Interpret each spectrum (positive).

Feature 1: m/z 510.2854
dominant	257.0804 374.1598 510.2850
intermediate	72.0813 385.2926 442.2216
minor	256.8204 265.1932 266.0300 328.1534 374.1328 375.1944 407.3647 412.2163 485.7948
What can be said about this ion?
No confident match or formula. RT = 1056 s

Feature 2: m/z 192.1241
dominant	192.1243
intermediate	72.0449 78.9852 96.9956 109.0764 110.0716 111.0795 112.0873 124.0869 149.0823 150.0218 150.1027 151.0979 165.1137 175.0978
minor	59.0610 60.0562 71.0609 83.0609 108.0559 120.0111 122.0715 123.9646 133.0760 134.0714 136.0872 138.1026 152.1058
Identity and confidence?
Composition C9H14N5+; not identified further. RT = 1051 s.
Fragment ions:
  59.0610: C2H7N2+
  71.0609: C3H7N2+
  83.0609: C4H7N2+
  108.0559: C5H6N3+
  109.0764: C6H9N2+
  110.0716: C5H8N3+
  112.0873: C5H10N3+
  122.0715: C6H8N3+
  124.0869: C6H10N3+
  133.0760: C8H9N2+
  134.0714: C7H8N3+
  136.0872: C7H10N3+
  138.1026: C7H12N3+
  149.0823: C7H9N4+
  150.1027: C8H12N3+
  151.0979: C7H11N4+
  152.1058: C7H12N4+•
  165.1137: C8H13N4+
  175.0978: C9H11N4+
  192.1243: C9H14N5+ (precursor)

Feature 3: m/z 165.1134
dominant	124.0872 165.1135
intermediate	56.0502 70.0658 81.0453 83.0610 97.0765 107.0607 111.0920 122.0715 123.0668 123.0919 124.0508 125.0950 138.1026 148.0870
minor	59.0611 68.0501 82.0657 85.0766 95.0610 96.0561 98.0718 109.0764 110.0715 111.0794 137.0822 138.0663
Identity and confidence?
Composition C8H13N4+; not identified further. RT = 1055 s.
Fragment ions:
  56.0502: C3H6N+
  59.0611: C2H7N2+
  68.0501: C4H6N+
  70.0658: C4H8N+
  81.0453: C4H5N2+
  82.0657: C5H8N+
  83.0610: C4H7N2+
  85.0766: C4H9N2+
  95.0610: C5H7N2+
  96.0561: C4H6N3+
  97.0765: C5H9N2+
  98.0718: C4H8N3+
  107.0607: C6H7N2+
  109.0764: C6H9N2+
  110.0715: C5H8N3+
  111.0920: C6H11N2+
  122.0715: C6H8N3+
  123.0668: C5H7N4+
  123.0919: C7H11N2+
  124.0872: C6H10N3+
  137.0822: C6H9N4+
  138.1026: C7H12N3+
  148.0870: C8H10N3+
  165.1135: C8H13N4+ (precursor)

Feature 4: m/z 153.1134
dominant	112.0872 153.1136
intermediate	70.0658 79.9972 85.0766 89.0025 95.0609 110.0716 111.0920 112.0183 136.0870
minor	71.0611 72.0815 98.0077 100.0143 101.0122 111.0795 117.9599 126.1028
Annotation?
Composition C7H13N4+; not identified further. RT = 1055 s.
Fragment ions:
  70.0658: C4H8N+
  71.0611: C3H7N2+
  72.0815: C4H10N+
  85.0766: C4H9N2+
  95.0609: C5H7N2+
  110.0716: C5H8N3+
  111.0920: C6H11N2+
  112.0872: C5H10N3+
  126.1028: C6H12N3+
  136.0870: C7H10N3+
  153.1136: C7H13N4+ (precursor)

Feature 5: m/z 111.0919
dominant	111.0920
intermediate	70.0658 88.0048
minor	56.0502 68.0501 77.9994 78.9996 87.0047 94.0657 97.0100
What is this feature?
Composition C6H11N2+; not identified further. RT = 1050 s.
Fragment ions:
  56.0502: C3H6N+
  68.0501: C4H6N+
  70.0658: C4H8N+
  94.0657: C6H8N+
  111.0920: C6H11N2+ (precursor)

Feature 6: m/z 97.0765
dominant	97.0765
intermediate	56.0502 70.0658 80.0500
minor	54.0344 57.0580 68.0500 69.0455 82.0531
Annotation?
Composition C5H9N2+; not identified further. RT = 1056 s.
Fragment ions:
  54.0344: C3H4N+
  56.0502: C3H6N+
  68.0500: C4H6N+
  69.0455: C3H5N2+
  70.0658: C4H8N+
  80.0500: C5H6N+
  97.0765: C5H9N2+ (precursor)

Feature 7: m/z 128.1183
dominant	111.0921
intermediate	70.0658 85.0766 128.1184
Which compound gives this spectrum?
Composition C6H14N3+; not identified further. RT = 1058 s.
Chance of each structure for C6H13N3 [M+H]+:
  (2-methyl-1,4,5,6-tetrahydropyrimidin-6-yl)methanamine, CC1=NCCC(CN)N1: 0.06
  3-(3-aminopropylamino)propanenitrile, N#CCCNCCCN: 0.06
  not listed: 0.88
Fragment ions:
  70.0658: C4H8N+
  85.0766: C4H9N2+
  111.0921: C6H11N2+
  128.1184: C6H14N3+ (precursor)

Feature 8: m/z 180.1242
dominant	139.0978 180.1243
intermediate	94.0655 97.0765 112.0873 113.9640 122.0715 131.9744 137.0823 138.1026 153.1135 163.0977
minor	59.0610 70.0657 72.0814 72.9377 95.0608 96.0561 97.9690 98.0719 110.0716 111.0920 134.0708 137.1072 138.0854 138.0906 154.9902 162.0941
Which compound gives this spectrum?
Composition C8H14N5+; not identified further. RT = 1053 s.
Fragment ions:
  59.0610: C2H7N2+
  70.0657: C4H8N+
  72.0814: C4H10N+
  94.0655: C6H8N+
  95.0608: C5H7N2+
  96.0561: C4H6N3+
  97.0765: C5H9N2+
  98.0719: C4H8N3+
  110.0716: C5H8N3+
  111.0920: C6H11N2+
  112.0873: C5H10N3+
  122.0715: C6H8N3+
  134.0708: C7H8N3+
  137.0823: C6H9N4+
  138.1026: C7H12N3+
  139.0978: C6H11N4+
  153.1135: C7H13N4+
  163.0977: C8H11N4+
  180.1243: C8H14N5+ (precursor)

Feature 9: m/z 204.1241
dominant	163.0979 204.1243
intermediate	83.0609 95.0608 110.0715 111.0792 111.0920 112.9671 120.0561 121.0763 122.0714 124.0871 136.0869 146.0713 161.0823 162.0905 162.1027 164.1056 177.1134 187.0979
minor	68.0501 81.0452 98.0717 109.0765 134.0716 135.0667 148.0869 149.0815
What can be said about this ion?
Composition C10H14N5+; not identified further. RT = 1055 s.
Fragment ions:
  68.0501: C4H6N+
  81.0452: C4H5N2+
  83.0609: C4H7N2+
  95.0608: C5H7N2+
  98.0717: C4H8N3+
  109.0765: C6H9N2+
  110.0715: C5H8N3+
  111.0920: C6H11N2+
  120.0561: C6H6N3+
  121.0763: C7H9N2+
  122.0714: C6H8N3+
  124.0871: C6H10N3+
  134.0716: C7H8N3+
  135.0667: C6H7N4+
  136.0869: C7H10N3+
  146.0713: C8H8N3+
  148.0869: C8H10N3+
  161.0823: C8H9N4+
  162.0905: C8H10N4+•
  162.1027: C9H12N3+
  163.0979: C8H11N4+
  164.1056: C8H12N4+•
  187.0979: C10H11N4+
  204.1243: C10H14N5+ (precursor)

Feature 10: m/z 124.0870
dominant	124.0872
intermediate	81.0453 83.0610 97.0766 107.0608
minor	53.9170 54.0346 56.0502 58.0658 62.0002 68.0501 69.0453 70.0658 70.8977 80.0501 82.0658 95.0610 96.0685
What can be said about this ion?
Composition C6H10N3+; not identified further. RT = 1057 s.
Fragment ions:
  54.0346: C3H4N+
  56.0502: C3H6N+
  58.0658: C3H8N+
  68.0501: C4H6N+
  69.0453: C3H5N2+
  70.0658: C4H8N+
  80.0501: C5H6N+
  81.0453: C4H5N2+
  82.0658: C5H8N+
  83.0610: C4H7N2+
  95.0610: C5H7N2+
  97.0766: C5H9N2+
  107.0608: C6H7N2+
  124.0872: C6H10N3+ (precursor)

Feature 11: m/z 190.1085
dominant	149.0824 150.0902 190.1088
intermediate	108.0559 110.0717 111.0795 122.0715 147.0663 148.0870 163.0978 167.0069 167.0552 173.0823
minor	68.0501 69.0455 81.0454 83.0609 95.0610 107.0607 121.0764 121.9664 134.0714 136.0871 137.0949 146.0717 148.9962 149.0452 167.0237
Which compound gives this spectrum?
Ion formula probably C9H12N5+. RT = 1056 s.
Fragment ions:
  68.0501: C4H6N+
  69.0455: C3H5N2+
  81.0454: C4H5N2+
  83.0609: C4H7N2+
  95.0610: C5H7N2+
  107.0607: C6H7N2+
  108.0559: C5H6N3+
  110.0717: C5H8N3+
  121.0764: C7H9N2+
  122.0715: C6H8N3+
  134.0714: C7H8N3+
  136.0871: C7H10N3+
  146.0717: C8H8N3+
  147.0663: C7H7N4+
  148.0870: C8H10N3+
  149.0824: C7H9N4+
  150.0902: C7H10N4+•
  163.0978: C8H11N4+
  173.0823: C9H9N4+
  190.1088: C9H12N5+ (precursor)

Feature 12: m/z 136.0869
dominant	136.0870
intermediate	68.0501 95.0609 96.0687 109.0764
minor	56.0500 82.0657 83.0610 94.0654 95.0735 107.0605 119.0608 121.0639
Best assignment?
Composition C7H10N3+; not identified further. RT = 1058 s.
Fragment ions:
  56.0500: C3H6N+
  68.0501: C4H6N+
  82.0657: C5H8N+
  83.0610: C4H7N2+
  94.0654: C6H8N+
  95.0609: C5H7N2+
  107.0605: C6H7N2+
  109.0764: C6H9N2+
  119.0608: C7H7N2+
  136.0870: C7H10N3+ (precursor)

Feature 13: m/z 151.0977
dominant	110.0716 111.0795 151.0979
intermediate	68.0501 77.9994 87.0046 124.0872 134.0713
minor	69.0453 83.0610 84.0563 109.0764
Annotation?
Composition C7H11N4+; not identified further. RT = 1055 s.
Fragment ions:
  68.0501: C4H6N+
  69.0453: C3H5N2+
  83.0610: C4H7N2+
  84.0563: C3H6N3+
  109.0764: C6H9N2+
  110.0716: C5H8N3+
  124.0872: C6H10N3+
  134.0713: C7H8N3+
  151.0979: C7H11N4+ (precursor)

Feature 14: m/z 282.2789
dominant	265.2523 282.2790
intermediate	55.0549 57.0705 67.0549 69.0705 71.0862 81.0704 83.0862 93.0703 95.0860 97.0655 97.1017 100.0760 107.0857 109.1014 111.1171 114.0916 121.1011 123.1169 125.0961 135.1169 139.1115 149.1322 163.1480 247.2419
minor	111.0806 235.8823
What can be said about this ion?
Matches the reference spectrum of FA 18:1 amide: C18H35NO, ion [M+H]+. Class: fatty acid amide. RT = 1053 s.
Fragment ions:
  55.0549: C4H7+
  57.0705: C4H9+
  67.0549: C5H7+
  69.0705: C5H9+
  71.0862: C5H11+
  81.0704: C6H9+
  83.0862: C6H11+
  93.0703: C7H9+
  95.0860: C7H11+
  97.0655: C6H9O+
  97.1017: C7H13+
  100.0760: C5H10NO+
  107.0857: C8H11+
  109.1014: C8H13+
  111.0806: C7H11O+
  111.1171: C8H15+
  114.0916: C6H12NO+
  121.1011: C9H13+
  123.1169: C9H15+
  125.0961: C8H13O+
  135.1169: C10H15+
  139.1115: C9H15O+
  149.1322: C11H17+
  247.2419: C18H31+
  265.2523: C18H33O+
  282.2790: C18H36NO+ (precursor)

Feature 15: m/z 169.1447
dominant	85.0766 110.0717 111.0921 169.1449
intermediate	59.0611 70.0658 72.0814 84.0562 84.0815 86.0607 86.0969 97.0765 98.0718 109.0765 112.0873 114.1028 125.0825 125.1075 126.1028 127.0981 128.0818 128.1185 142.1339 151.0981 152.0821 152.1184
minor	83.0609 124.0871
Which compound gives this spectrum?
Composition C8H17N4+; not identified further. RT = 1055 s.
Fragment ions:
  59.0611: C2H7N2+
  70.0658: C4H8N+
  72.0814: C4H10N+
  83.0609: C4H7N2+
  84.0562: C3H6N3+
  84.0815: C5H10N+
  85.0766: C4H9N2+
  86.0969: C5H12N+
  97.0765: C5H9N2+
  98.0718: C4H8N3+
  109.0765: C6H9N2+
  110.0717: C5H8N3+
  111.0921: C6H11N2+
  112.0873: C5H10N3+
  114.1028: C5H12N3+
  124.0871: C6H10N3+
  125.0825: C5H9N4+
  125.1075: C7H13N2+
  126.1028: C6H12N3+
  127.0981: C5H11N4+
  128.1185: C6H14N3+
  142.1339: C7H16N3+
  152.1184: C8H14N3+
  169.1449: C8H17N4+ (precursor)

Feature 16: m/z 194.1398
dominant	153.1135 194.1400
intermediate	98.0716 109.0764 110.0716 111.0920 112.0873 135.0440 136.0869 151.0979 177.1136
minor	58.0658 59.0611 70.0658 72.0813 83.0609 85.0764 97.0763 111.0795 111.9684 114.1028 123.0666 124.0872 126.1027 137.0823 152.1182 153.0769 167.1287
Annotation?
Composition C9H16N5+; not identified further. RT = 1052 s.
Fragment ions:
  58.0658: C3H8N+
  59.0611: C2H7N2+
  70.0658: C4H8N+
  72.0813: C4H10N+
  83.0609: C4H7N2+
  85.0764: C4H9N2+
  97.0763: C5H9N2+
  98.0716: C4H8N3+
  109.0764: C6H9N2+
  110.0716: C5H8N3+
  111.0920: C6H11N2+
  112.0873: C5H10N3+
  114.1028: C5H12N3+
  123.0666: C5H7N4+
  124.0872: C6H10N3+
  126.1027: C6H12N3+
  136.0869: C7H10N3+
  137.0823: C6H9N4+
  151.0979: C7H11N4+
  152.1182: C8H14N3+
  153.1135: C7H13N4+
  167.1287: C8H15N4+
  194.1400: C9H16N5+ (precursor)

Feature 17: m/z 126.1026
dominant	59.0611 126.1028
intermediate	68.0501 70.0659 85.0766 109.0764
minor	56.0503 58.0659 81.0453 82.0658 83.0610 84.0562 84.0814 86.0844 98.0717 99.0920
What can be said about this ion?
Composition C6H12N3+; not identified further. RT = 1054 s.
Fragment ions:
  56.0503: C3H6N+
  58.0659: C3H8N+
  59.0611: C2H7N2+
  68.0501: C4H6N+
  70.0659: C4H8N+
  81.0453: C4H5N2+
  82.0658: C5H8N+
  83.0610: C4H7N2+
  84.0562: C3H6N3+
  84.0814: C5H10N+
  85.0766: C4H9N2+
  98.0717: C4H8N3+
  99.0920: C5H11N2+
  109.0764: C6H9N2+
  126.1028: C6H12N3+ (precursor)

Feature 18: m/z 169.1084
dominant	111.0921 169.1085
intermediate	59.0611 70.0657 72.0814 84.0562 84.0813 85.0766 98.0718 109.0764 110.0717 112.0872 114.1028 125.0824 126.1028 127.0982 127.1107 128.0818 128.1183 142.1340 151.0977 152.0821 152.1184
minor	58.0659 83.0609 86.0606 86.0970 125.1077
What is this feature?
Composition C7H13N4O+; not identified further. RT = 1052 s.
Fragment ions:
  58.0659: C3H8N+
  59.0611: C2H7N2+
  70.0657: C4H8N+
  72.0814: C4H10N+
  83.0609: C4H7N2+
  84.0562: C3H6N3+
  84.0813: C5H10N+
  85.0766: C4H9N2+
  86.0606: C4H8NO+
  86.0970: C5H12N+
  98.0718: C4H8N3+
  109.0764: C6H9N2+
  110.0717: C5H8N3+
  111.0921: C6H11N2+
  112.0872: C5H10N3+
  114.1028: C5H12N3+
  125.0824: C5H9N4+
  126.1028: C6H12N3+
  127.0982: C5H11N4+
  128.0818: C5H10N3O+
  151.0977: C7H11N4+
  152.0821: C7H10N3O+
  169.1085: C7H13N4O+ (precursor)

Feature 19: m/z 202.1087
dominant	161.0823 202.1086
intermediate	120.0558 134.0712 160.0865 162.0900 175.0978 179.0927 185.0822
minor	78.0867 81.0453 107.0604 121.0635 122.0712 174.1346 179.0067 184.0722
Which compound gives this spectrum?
Composition C10H12N5+; not identified further. RT = 1055 s.
Fragment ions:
  81.0453: C4H5N2+
  107.0604: C6H7N2+
  120.0558: C6H6N3+
  121.0635: C6H7N3+•
  122.0712: C6H8N3+
  134.0712: C7H8N3+
  160.0865: C9H10N3+
  161.0823: C8H9N4+
  162.0900: C8H10N4+•
  175.0978: C9H11N4+
  185.0822: C10H9N4+
  202.1086: C10H12N5+ (precursor)

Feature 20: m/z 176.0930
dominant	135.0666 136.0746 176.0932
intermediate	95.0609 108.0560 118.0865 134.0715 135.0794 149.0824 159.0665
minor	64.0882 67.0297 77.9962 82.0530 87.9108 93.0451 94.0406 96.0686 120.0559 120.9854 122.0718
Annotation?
Composition C8H10N5+; not identified further. Another ion of the same compound would help confirm this. RT = 1051 s.
Fragment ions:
  67.0297: C3H3N2+
  93.0451: C5H5N2+
  94.0406: C4H4N3+
  95.0609: C5H7N2+
  108.0560: C5H6N3+
  120.0559: C6H6N3+
  122.0718: C6H8N3+
  134.0715: C7H8N3+
  135.0666: C6H7N4+
  135.0794: C7H9N3+•
  136.0746: C6H8N4+•
  149.0824: C7H9N4+
  159.0665: C8H7N4+
  176.0932: C8H10N5+ (precursor)

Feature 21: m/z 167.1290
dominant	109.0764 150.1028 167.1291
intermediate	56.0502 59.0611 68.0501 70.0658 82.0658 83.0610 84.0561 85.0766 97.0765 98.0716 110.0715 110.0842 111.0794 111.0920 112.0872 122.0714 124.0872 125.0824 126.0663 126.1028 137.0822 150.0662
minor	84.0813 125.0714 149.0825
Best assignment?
Composition C8H15N4+; not identified further. RT = 1052 s.
Fragment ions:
  56.0502: C3H6N+
  59.0611: C2H7N2+
  68.0501: C4H6N+
  70.0658: C4H8N+
  82.0658: C5H8N+
  83.0610: C4H7N2+
  84.0561: C3H6N3+
  84.0813: C5H10N+
  85.0766: C4H9N2+
  97.0765: C5H9N2+
  98.0716: C4H8N3+
  109.0764: C6H9N2+
  110.0715: C5H8N3+
  111.0920: C6H11N2+
  112.0872: C5H10N3+
  122.0714: C6H8N3+
  124.0872: C6H10N3+
  125.0824: C5H9N4+
  126.1028: C6H12N3+
  137.0822: C6H9N4+
  150.1028: C8H12N3+
  167.1291: C8H15N4+ (precursor)

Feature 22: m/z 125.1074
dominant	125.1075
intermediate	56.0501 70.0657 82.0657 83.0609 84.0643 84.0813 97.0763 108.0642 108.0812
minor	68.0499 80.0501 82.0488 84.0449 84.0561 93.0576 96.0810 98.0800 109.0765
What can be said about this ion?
Composition C7H13N2+; not identified further. RT = 1052 s.
Fragment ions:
  56.0501: C3H6N+
  68.0499: C4H6N+
  70.0657: C4H8N+
  80.0501: C5H6N+
  82.0657: C5H8N+
  83.0609: C4H7N2+
  84.0813: C5H10N+
  93.0576: C6H7N+•
  96.0810: C6H10N+
  97.0763: C5H9N2+
  108.0812: C7H10N+
  109.0765: C6H9N2+
  125.1075: C7H13N2+ (precursor)

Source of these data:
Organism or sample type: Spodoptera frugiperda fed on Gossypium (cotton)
Instrument: Q Exactive
Preparation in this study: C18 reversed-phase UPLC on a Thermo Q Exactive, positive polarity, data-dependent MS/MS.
Material: larval midgut content
Method: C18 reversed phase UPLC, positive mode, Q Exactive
Project: Massive Cotton pos gutcontent faeces
Repository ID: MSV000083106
